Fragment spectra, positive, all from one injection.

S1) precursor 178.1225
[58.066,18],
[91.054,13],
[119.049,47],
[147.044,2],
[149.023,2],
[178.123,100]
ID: Ion formula C11H16NO+; adduct and structure open. (p = 1.00). RT = 4.8 min.
Ranked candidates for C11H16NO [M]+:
  (3-formylphenyl)methyl-trimethylazanium, C[N+](C)(C)Cc1cccc(C=O)c1 (0.30)
  (2-formylphenyl)methyl-trimethylazanium, C[N+](C)(C)Cc1ccccc1C=O (0.27)
  trimethyl(phenacyl)azanium, C[N+](C)(C)CC(=O)c1ccccc1 (0.16)
  (4-formylphenyl)methyl-trimethylazanium, C[N+](C)(C)Cc1ccc(C=O)cc1 (0.04)
  none of these (0.23)
Fragment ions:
  58.066 C3H8N+
  91.054 C7H7+
  119.049 C8H7O+
  178.123 C11H16NO+ (precursor)

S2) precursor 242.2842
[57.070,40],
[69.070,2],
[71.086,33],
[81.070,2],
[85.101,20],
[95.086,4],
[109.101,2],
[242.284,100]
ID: Ion formula C16H36N+; adduct and structure open. Class: Organonitrogen compounds. (p = 1.00). RT = 5.1 min.
Fragment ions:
  57.070 C4H9+
  69.070 C5H9+
  71.086 C5H11+
  85.101 C6H13+
  242.284 C16H36N+ (precursor)

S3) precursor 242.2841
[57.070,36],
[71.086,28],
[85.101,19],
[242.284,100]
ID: Ion formula C16H36N+; adduct and structure open. Class: Organonitrogen compounds. (p = 1.00). RT = 5.3 min.
Fragment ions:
  57.070 C4H9+
  71.086 C5H11+
  85.101 C6H13+
  242.284 C16H36N+ (precursor)

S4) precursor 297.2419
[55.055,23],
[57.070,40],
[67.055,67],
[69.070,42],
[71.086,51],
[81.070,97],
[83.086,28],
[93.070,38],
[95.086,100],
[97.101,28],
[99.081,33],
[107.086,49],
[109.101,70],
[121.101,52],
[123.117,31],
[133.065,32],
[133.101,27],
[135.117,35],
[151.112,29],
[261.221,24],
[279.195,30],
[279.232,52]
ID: Ion formula C18H33O3+; adduct and structure open. (p = 1.00). RT = 4.7 min.
Fragment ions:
  55.055 C4H7+
  57.070 C4H9+
  67.055 C5H7+
  69.070 C5H9+
  71.086 C5H11+
  81.070 C6H9+
  83.086 C6H11+
  93.070 C7H9+
  95.086 C7H11+
  97.101 C7H13+
  99.081 C6H11O+
  107.086 C8H11+
  109.101 C8H13+
  123.117 C9H15+
  133.065 C9H9O+
  135.117 C10H15+
  151.112 C10H15O+
  261.221 C18H29O+
  279.232 C18H31O2+

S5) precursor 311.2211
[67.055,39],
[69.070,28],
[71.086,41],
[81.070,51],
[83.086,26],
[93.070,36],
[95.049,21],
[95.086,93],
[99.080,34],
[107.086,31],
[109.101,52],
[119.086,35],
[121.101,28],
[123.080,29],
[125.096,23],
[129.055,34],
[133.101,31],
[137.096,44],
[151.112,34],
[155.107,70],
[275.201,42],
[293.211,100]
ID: Ion formula C18H31O4+; adduct and structure open. (p = 1.00). RT = 5.0 min.
Fragment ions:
  67.055 C5H7+
  69.070 C5H9+
  71.086 C5H11+
  81.070 C6H9+
  83.086 C6H11+
  93.070 C7H9+
  95.049 C6H7O+
  95.086 C7H11+
  99.080 C6H11O+
  107.086 C8H11+
  109.101 C8H13+
  119.086 C9H11+
  129.055 C6H9O3+
  137.096 C9H13O+
  151.112 C10H15O+
  155.107 C9H15O2+
  275.201 C18H27O2+
  293.211 C18H29O3+

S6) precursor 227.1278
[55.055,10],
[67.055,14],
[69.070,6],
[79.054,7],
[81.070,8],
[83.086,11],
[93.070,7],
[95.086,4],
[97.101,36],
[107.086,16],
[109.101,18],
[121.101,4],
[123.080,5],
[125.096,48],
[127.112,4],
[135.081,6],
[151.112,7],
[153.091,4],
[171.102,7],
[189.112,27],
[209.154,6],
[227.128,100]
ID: Ion formula C12H19O4+; adduct and structure open. Possibly formed in the source. (p = 1.00). RT = 5.0 min.
Fragment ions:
  55.055 C4H7+
  67.055 C5H7+
  69.070 C5H9+
  79.054 C6H7+
  81.070 C6H9+
  83.086 C6H11+
  93.070 C7H9+
  95.086 C7H11+
  97.101 C7H13+
  107.086 C8H11+
  109.101 C8H13+
  127.112 C8H15O+
  135.081 C9H11O+
  151.112 C10H15O+
  153.091 C9H13O2+
  171.102 C9H15O3+
  189.112 C9H17O4+
  227.128 C12H19O4+ (precursor)

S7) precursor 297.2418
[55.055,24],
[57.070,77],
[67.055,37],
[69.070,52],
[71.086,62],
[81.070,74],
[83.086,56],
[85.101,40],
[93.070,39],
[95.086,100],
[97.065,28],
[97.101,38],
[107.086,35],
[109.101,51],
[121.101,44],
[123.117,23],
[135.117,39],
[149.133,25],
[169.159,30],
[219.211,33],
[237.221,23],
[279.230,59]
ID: Ion formula C18H33O3+; adduct and structure open. (p = 1.00). RT = 5.1 min.
Fragment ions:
  55.055 C4H7+
  57.070 C4H9+
  67.055 C5H7+
  69.070 C5H9+
  71.086 C5H11+
  81.070 C6H9+
  83.086 C6H11+
  85.101 C6H13+
  93.070 C7H9+
  95.086 C7H11+
  97.065 C6H9O+
  97.101 C7H13+
  107.086 C8H11+
  109.101 C8H13+
  123.117 C9H15+
  135.117 C10H15+
  149.133 C11H17+
  169.159 C11H21O+
  219.211 C16H27+
  237.221 C16H29O+

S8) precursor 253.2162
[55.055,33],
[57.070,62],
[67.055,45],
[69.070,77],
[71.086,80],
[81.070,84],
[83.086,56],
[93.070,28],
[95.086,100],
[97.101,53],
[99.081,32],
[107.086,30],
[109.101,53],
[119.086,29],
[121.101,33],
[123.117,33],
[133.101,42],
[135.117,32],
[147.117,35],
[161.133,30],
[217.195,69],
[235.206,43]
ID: Ion formula C16H29O2+; adduct and structure open. Class: Fatty Acyls. (p = 1.00). RT = 5.0 min.
Fragment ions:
  55.055 C4H7+
  57.070 C4H9+
  67.055 C5H7+
  69.070 C5H9+
  71.086 C5H11+
  81.070 C6H9+
  83.086 C6H11+
  93.070 C7H9+
  95.086 C7H11+
  97.101 C7H13+
  99.081 C6H11O+
  107.086 C8H11+
  109.101 C8H13+
  119.086 C9H11+
  123.117 C9H15+
  135.117 C10H15+
  217.195 C16H25+
  235.206 C16H27O+

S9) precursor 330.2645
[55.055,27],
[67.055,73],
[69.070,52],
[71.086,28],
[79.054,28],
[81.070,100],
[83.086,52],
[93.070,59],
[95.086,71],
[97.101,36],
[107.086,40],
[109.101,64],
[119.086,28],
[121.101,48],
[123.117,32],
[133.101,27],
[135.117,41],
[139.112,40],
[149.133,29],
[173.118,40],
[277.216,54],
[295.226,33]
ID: Likely formula C18H32O4 ([M+NH4]+, ion C18H36NO4+). (p = 0.99). RT = 4.9 min.
Fragment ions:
  55.055 C4H7+
  67.055 C5H7+
  69.070 C5H9+
  71.086 C5H11+
  79.054 C6H7+
  81.070 C6H9+
  83.086 C6H11+
  93.070 C7H9+
  95.086 C7H11+
  97.101 C7H13+
  107.086 C8H11+
  109.101 C8H13+
  119.086 C9H11+
  123.117 C9H15+
  135.117 C10H15+
  139.112 C9H15O+
  149.133 C11H17+
  173.118 C9H17O3+
  277.216 C18H29O2+
  295.226 C18H31O3+

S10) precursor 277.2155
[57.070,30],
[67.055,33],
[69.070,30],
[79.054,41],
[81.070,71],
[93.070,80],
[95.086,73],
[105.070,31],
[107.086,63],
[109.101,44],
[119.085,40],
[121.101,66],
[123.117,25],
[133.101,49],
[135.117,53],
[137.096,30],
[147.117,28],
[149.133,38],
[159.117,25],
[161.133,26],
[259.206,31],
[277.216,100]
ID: Ion formula C18H29O2+; adduct and structure open. (p = 1.00). RT = 4.6 min.
Fragment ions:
  57.070 C4H9+
  67.055 C5H7+
  69.070 C5H9+
  79.054 C6H7+
  81.070 C6H9+
  93.070 C7H9+
  95.086 C7H11+
  105.070 C8H9+
  107.086 C8H11+
  109.101 C8H13+
  119.085 C9H11+
  123.117 C9H15+
  135.117 C10H15+
  137.096 C9H13O+
  147.117 C11H15+
  149.133 C11H17+
  159.117 C12H15+
  161.133 C12H17+
  259.206 C18H27O+
  277.216 C18H29O2+ (precursor)

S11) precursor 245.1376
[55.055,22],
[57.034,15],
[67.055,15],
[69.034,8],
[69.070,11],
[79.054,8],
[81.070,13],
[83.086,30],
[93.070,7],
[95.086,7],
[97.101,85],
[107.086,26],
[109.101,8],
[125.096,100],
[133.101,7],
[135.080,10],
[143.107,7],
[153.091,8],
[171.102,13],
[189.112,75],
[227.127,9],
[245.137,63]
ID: Ion formula C12H21O5+; adduct and structure open. (p = 1.00). RT = 5.0 min.
Fragment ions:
  55.055 C4H7+
  57.034 C3H5O+
  67.055 C5H7+
  69.034 C4H5O+
  69.070 C5H9+
  79.054 C6H7+
  81.070 C6H9+
  83.086 C6H11+
  93.070 C7H9+
  95.086 C7H11+
  97.101 C7H13+
  107.086 C8H11+
  109.101 C8H13+
  135.080 C9H11O+
  143.107 C8H15O2+
  153.091 C9H13O2+
  171.102 C9H15O3+
  189.112 C9H17O4+
  227.127 C12H19O4+
  245.137 C12H21O5+ (precursor)

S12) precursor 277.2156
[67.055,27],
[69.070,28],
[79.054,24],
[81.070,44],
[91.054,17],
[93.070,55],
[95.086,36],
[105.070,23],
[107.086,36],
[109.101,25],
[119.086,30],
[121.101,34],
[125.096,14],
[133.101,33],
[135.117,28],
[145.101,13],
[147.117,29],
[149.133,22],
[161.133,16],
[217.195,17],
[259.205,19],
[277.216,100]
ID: Ion formula C18H29O2+; adduct and structure open. (p = 1.00). RT = 4.9 min.
Fragment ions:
  67.055 C5H7+
  69.070 C5H9+
  79.054 C6H7+
  81.070 C6H9+
  91.054 C7H7+
  93.070 C7H9+
  95.086 C7H11+
  105.070 C8H9+
  107.086 C8H11+
  109.101 C8H13+
  119.086 C9H11+
  135.117 C10H15+
  145.101 C11H13+
  147.117 C11H15+
  149.133 C11H17+
  161.133 C12H17+
  217.195 C16H25+
  259.205 C18H27O+
  277.216 C18H29O2+ (precursor)

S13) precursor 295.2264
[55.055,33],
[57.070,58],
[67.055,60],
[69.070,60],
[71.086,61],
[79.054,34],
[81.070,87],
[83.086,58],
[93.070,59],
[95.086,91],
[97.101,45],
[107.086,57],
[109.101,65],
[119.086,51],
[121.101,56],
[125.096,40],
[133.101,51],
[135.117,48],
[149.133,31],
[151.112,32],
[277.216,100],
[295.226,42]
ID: Ion formula C18H31O3+; adduct and structure open. (p = 1.00). RT = 5.2 min.
Fragment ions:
  55.055 C4H7+
  57.070 C4H9+
  67.055 C5H7+
  69.070 C5H9+
  71.086 C5H11+
  79.054 C6H7+
  81.070 C6H9+
  83.086 C6H11+
  93.070 C7H9+
  95.086 C7H11+
  97.101 C7H13+
  107.086 C8H11+
  109.101 C8H13+
  119.086 C9H11+
  135.117 C10H15+
  149.133 C11H17+
  151.112 C10H15O+
  277.216 C18H29O2+
  295.226 C18H31O3+ (precursor)

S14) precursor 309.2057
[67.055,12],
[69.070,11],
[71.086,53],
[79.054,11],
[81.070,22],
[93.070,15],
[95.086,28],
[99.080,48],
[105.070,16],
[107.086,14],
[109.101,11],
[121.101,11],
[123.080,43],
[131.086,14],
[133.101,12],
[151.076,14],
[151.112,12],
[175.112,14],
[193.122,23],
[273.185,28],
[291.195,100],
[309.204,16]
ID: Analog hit: FA 18:2;O3 | [M+H-2H2O]+ | delta +15.9949 | +O. That gives C18H29O4+. The scaffold is a hypothesis. RT = 5.0 min.
Fragment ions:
  67.055 C5H7+
  69.070 C5H9+
  79.054 C6H7+
  81.070 C6H9+
  93.070 C7H9+
  95.086 C7H11+
  99.080 C6H11O+
  105.070 C8H9+
  107.086 C8H11+
  109.101 C8H13+
  131.086 C10H11+
  151.076 C9H11O2+
  151.112 C10H15O+
  175.112 C12H15O+
  273.185 C18H25O2+
  291.195 C18H27O3+
  309.204 C18H29O4+ (precursor)

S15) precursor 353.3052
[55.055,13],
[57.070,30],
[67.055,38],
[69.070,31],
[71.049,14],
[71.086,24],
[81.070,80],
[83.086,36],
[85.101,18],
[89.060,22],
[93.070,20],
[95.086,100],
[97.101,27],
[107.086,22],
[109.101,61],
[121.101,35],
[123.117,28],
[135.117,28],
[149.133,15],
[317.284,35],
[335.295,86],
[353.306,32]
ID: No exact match. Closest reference: FA 18:2;O ([M+H]+ 297.2424), shifted by +56.0626 (+C4H8). Ion C22H41O3+, neutral C22H40O3. Likely change: C4H8 more (longer chain). The formula is firmer than the structure. RT = 5.4 min.
Fragment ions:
  55.055 C4H7+
  57.070 C4H9+
  67.055 C5H7+
  69.070 C5H9+
  71.049 C4H7O+
  71.086 C5H11+
  81.070 C6H9+
  83.086 C6H11+
  85.101 C6H13+
  93.070 C7H9+
  95.086 C7H11+
  97.101 C7H13+
  107.086 C8H11+
  109.101 C8H13+
  123.117 C9H15+
  135.117 C10H15+
  149.133 C11H17+
  317.284 C22H37O+
  335.295 C22H39O2+
  353.306 C22H41O3+ (precursor)

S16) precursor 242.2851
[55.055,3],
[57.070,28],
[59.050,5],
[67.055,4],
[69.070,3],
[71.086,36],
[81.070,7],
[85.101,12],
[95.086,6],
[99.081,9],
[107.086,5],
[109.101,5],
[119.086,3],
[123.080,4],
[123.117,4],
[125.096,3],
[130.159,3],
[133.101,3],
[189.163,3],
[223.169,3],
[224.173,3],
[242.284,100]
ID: Ion formula C16H36N+; adduct and structure open. Class: Organonitrogen compounds. (p = 1.00). RT = 4.7 min.
Fragment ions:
  55.055 C4H7+
  57.070 C4H9+
  69.070 C5H9+
  71.086 C5H11+
  85.101 C6H13+
  130.159 C8H20N+
  242.284 C16H36N+ (precursor)

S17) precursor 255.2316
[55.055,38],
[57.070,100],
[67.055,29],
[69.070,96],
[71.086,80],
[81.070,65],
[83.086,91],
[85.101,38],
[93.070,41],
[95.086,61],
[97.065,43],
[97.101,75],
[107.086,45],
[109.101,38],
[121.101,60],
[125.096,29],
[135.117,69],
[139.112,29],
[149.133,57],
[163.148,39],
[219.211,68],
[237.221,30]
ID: Ion formula C16H31O2+; adduct and structure open. Class: Fatty Acyls. (p = 1.00). RT = 5.1 min.
Fragment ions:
  55.055 C4H7+
  57.070 C4H9+
  67.055 C5H7+
  69.070 C5H9+
  71.086 C5H11+
  81.070 C6H9+
  83.086 C6H11+
  85.101 C6H13+
  93.070 C7H9+
  95.086 C7H11+
  97.065 C6H9O+
  97.101 C7H13+
  107.086 C8H11+
  109.101 C8H13+
  135.117 C10H15+
  139.112 C9H15O+
  219.211 C16H27+
  237.221 C16H29O+

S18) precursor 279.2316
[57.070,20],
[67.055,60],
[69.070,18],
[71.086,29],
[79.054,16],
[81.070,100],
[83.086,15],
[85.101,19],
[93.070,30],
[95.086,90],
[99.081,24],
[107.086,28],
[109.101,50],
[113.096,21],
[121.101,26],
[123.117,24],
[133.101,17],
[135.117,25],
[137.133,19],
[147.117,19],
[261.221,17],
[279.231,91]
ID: Ion formula C18H31O2+; adduct and structure open. Class: Fatty Acyls. (p = 1.00). RT = 4.8 min.
Fragment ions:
  57.070 C4H9+
  67.055 C5H7+
  69.070 C5H9+
  71.086 C5H11+
  79.054 C6H7+
  81.070 C6H9+
  83.086 C6H11+
  85.101 C6H13+
  93.070 C7H9+
  95.086 C7H11+
  99.081 C6H11O+
  107.086 C8H11+
  109.101 C8H13+
  113.096 C7H13O+
  123.117 C9H15+
  135.117 C10H15+
  137.133 C10H17+
  147.117 C11H15+
  261.221 C18H29O+
  279.231 C18H31O2+ (precursor)

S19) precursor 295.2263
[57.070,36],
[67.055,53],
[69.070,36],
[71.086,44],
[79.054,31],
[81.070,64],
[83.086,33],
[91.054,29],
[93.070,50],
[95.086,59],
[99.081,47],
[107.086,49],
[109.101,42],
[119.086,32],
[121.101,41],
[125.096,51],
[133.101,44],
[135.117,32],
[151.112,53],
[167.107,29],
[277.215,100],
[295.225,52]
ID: [M+H]+ of C18H30O3. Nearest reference: FA 18:3;O; the fit is partial. Compound class: fatty acid. RT = 4.8 min.
Fragment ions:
  57.070 C4H9+
  67.055 C5H7+
  69.070 C5H9+
  71.086 C5H11+
  79.054 C6H7+
  81.070 C6H9+
  83.086 C6H11+
  91.054 C7H7+
  93.070 C7H9+
  95.086 C7H11+
  99.081 C6H11O+
  107.086 C8H11+
  109.101 C8H13+
  119.086 C9H11+
  135.117 C10H15+
  151.112 C10H15O+
  277.215 C18H29O2+
  295.225 C18H31O3+ (precursor)

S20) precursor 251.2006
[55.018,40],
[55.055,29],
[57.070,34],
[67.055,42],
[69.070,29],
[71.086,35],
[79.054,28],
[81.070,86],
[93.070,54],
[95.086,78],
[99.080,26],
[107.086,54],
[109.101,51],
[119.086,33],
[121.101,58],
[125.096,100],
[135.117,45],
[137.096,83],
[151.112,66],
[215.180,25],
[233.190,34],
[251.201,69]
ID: Ion formula C16H27O2+; adduct and structure open. (p = 1.00). RT = 5.1 min.
Fragment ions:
  55.018 C3H3O+
  55.055 C4H7+
  57.070 C4H9+
  67.055 C5H7+
  69.070 C5H9+
  71.086 C5H11+
  79.054 C6H7+
  81.070 C6H9+
  93.070 C7H9+
  95.086 C7H11+
  99.080 C6H11O+
  107.086 C8H11+
  109.101 C8H13+
  119.086 C9H11+
  135.117 C10H15+
  137.096 C9H13O+
  151.112 C10H15O+
  215.180 C16H23+
  233.190 C16H25O+
  251.201 C16H27O2+ (precursor)

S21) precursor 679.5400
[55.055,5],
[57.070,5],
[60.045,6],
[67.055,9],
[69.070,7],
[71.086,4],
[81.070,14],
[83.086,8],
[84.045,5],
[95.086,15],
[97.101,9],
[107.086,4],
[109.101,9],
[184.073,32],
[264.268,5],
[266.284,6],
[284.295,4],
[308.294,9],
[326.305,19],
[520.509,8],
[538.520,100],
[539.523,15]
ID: Ion formula C36H76N2O7P+; adduct and structure open. Class: Organic phosphoric acids and derivatives. (p = 0.93). RT = 5.4 min.
Fragment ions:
  55.055 C4H7+
  57.070 C4H9+
  60.045 C2H6NO+
  67.055 C5H7+
  69.070 C5H9+
  71.086 C5H11+
  81.070 C6H9+
  83.086 C6H11+
  84.045 C4H6NO+
  95.086 C7H11+
  97.101 C7H13+
  107.086 C8H11+
  109.101 C8H13+
  184.073 C5H15NO4P+
  264.268 C18H34N+
  266.284 C18H36N+
  284.295 C18H38NO+
  308.294 C20H38NO+
  326.305 C20H40NO2+
  520.509 C34H66NO2+
  538.520 C34H68NO3+

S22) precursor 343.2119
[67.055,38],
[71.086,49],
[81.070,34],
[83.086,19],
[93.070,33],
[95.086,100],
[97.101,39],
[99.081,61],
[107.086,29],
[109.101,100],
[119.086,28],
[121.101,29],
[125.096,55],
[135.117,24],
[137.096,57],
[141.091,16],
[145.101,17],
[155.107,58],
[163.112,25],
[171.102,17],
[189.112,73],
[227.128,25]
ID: Ion formula C18H31O6+; adduct and structure open. (p = 0.96). RT = 4.9 min.
Fragment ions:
  67.055 C5H7+
  71.086 C5H11+
  81.070 C6H9+
  83.086 C6H11+
  93.070 C7H9+
  95.086 C7H11+
  97.101 C7H13+
  99.081 C6H11O+
  107.086 C8H11+
  109.101 C8H13+
  119.086 C9H11+
  135.117 C10H15+
  137.096 C9H13O+
  141.091 C8H13O2+
  145.101 C11H13+
  155.107 C9H15O2+
  163.112 C11H15O+
  171.102 C9H15O3+
  189.112 C9H17O4+
  227.128 C12H19O4+

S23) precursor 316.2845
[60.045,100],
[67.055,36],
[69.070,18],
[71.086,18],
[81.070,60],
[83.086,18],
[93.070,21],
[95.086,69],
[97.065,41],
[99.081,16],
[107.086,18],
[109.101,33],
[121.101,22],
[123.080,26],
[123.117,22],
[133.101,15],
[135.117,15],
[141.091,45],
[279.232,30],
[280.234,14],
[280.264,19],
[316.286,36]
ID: Ion formula C18H38NO3+; adduct and structure open. (p = 0.99). RT = 4.8 min.
Fragment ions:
  60.045 C2H6NO+
  67.055 C5H7+
  69.070 C5H9+
  71.086 C5H11+
  81.070 C6H9+
  83.086 C6H11+
  93.070 C7H9+
  95.086 C7H11+
  97.065 C6H9O+
  99.081 C6H11O+
  107.086 C8H11+
  109.101 C8H13+
  123.117 C9H15+
  135.117 C10H15+
  141.091 C8H13O2+
  280.264 C18H34NO+
  316.286 C18H38NO3+ (precursor)

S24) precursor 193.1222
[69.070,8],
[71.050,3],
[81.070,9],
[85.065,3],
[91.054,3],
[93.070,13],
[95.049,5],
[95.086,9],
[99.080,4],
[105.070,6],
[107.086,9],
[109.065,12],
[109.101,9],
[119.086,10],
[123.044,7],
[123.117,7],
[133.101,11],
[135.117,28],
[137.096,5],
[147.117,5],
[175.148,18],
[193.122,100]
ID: Ion formula C12H17O2+; adduct and structure open. Possibly formed in the source. (p = 1.00). RT = 5.2 min.
Fragment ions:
  69.070 C5H9+
  71.050 C4H7O+
  81.070 C6H9+
  85.065 C5H9O+
  91.054 C7H7+
  93.070 C7H9+
  95.049 C6H7O+
  95.086 C7H11+
  99.080 C6H11O+
  105.070 C8H9+
  107.086 C8H11+
  109.065 C7H9O+
  109.101 C8H13+
  119.086 C9H11+
  123.044 C7H7O2+
  123.117 C9H15+
  135.117 C10H15+
  137.096 C9H13O+
  147.117 C11H15+
  193.122 C12H17O2+ (precursor)

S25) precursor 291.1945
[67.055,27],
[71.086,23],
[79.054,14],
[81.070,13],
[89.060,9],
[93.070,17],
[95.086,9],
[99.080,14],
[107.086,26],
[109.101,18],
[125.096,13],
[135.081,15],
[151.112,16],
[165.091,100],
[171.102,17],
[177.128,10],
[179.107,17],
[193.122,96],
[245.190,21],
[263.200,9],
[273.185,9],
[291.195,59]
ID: Ion formula C18H27O3+; adduct and structure open. (p = 0.98). RT = 5.2 min.
Fragment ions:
  67.055 C5H7+
  71.086 C5H11+
  79.054 C6H7+
  81.070 C6H9+
  93.070 C7H9+
  95.086 C7H11+
  99.080 C6H11O+
  107.086 C8H11+
  109.101 C8H13+
  135.081 C9H11O+
  151.112 C10H15O+
  165.091 C10H13O2+
  171.102 C9H15O3+
  177.128 C12H17O+
  179.107 C11H15O2+
  193.122 C12H17O2+
  245.190 C17H25O+
  263.200 C17H27O2+
  273.185 C18H25O2+
  291.195 C18H27O3+ (precursor)

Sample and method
Organism: Homo sapiens
Acquired on: Q Exactive
Study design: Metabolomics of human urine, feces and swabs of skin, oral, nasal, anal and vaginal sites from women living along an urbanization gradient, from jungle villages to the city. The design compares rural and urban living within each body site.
Run details: extract: ethanol-water (9:1); material: anal region; clinical group: healthy; method: C18 positive ESI, Q Exactive
Project: Amerindians UrbanizationGradient
